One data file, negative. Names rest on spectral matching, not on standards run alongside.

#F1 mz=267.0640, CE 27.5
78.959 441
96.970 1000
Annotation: C9H16O7P-; most likely C9H17O7P as [M-H]-. No structure assigned. (p = 0.98).

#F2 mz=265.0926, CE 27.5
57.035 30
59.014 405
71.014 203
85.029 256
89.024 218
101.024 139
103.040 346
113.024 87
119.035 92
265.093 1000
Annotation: C10H17O8-; most likely C10H18O8 as [M-H]-. No structure assigned. Likely class: Organooxygen compounds. (p = 0.99).
Candidates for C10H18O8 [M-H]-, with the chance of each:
- CC(C)(OC1OC(CO)C(O)C(O)C1O)C(=O)O (0.23)
- other (0.77)

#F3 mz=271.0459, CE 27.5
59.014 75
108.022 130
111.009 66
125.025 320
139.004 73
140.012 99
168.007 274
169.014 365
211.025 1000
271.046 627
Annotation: The ion is C11H11O8-. (p = 1.00).

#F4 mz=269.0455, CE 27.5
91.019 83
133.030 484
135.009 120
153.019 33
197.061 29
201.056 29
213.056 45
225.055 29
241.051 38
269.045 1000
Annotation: Level 2: sulfuretin | C15H10O5 | [M-H]- | O=C1C(=Cc2ccc(O)c(O)c2)Oc2cc(O)ccc21 The spectrum does not separate it from 7,3',4'-Trihydroxyflavone (O=c1cc(-c2ccc(O)c(O)c2)oc2cc(O)ccc12).

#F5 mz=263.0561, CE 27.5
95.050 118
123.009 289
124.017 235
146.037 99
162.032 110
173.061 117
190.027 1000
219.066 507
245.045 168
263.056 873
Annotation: The ion is C13H11O6-. (p = 1.00).

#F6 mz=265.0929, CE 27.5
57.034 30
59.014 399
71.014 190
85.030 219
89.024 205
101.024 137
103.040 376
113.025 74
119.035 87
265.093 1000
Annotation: C10H17O8-; most likely C10H18O8 as [M-H]-. No structure assigned. Likely class: Organooxygen compounds. (p = 0.99).
Candidates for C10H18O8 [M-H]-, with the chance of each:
- CC(C)(OC1OC(CO)C(O)C(O)C1O)C(=O)O (0.23)
- other (0.77)

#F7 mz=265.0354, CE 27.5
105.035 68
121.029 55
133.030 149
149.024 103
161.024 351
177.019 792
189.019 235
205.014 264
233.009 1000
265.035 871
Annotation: The ion is C12H9O7-. (p = 1.00).

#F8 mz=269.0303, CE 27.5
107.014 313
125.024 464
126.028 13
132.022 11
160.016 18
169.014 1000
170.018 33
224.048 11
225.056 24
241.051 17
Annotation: C11H9O8-; most likely C11H10O8 as [M-H]-. No structure assigned. (p = 0.99).
Candidates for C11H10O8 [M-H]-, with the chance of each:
- O=C(O)CCC(=O)Oc1cc(C(=O)O)cc(O)c1O (in silico) (0.16)
- O=C(O)CCC(=O)Oc1c(O)cc(C(=O)O)cc1O (in silico) (0.03)
- other (0.81)

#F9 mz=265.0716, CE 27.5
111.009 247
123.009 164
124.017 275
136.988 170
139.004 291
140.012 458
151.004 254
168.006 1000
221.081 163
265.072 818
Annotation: C13H13O6-; most likely C13H14O6 as [M-H]-. No structure assigned. (p = 0.99).

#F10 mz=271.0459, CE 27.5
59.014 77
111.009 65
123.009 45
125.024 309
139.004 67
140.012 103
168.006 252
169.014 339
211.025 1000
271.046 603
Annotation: The ion is C11H11O8-. (p = 1.00).

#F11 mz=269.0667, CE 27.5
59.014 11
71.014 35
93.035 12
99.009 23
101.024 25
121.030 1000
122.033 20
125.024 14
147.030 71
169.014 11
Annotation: C12H13O7-; most likely C12H14O7 as [M-H]-. No structure assigned. (p = 0.96).

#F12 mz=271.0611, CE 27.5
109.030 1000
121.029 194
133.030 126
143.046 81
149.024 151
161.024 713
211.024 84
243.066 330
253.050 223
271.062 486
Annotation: The ion is C15H11O5-. (p = 1.00).

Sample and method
Species named by the depositors: Toxicodendron succedaneum
MS platform: Q Exactive
Study: Reference metabolome of Toxicodendron succedaneum, several tissues, redundant spectra removed
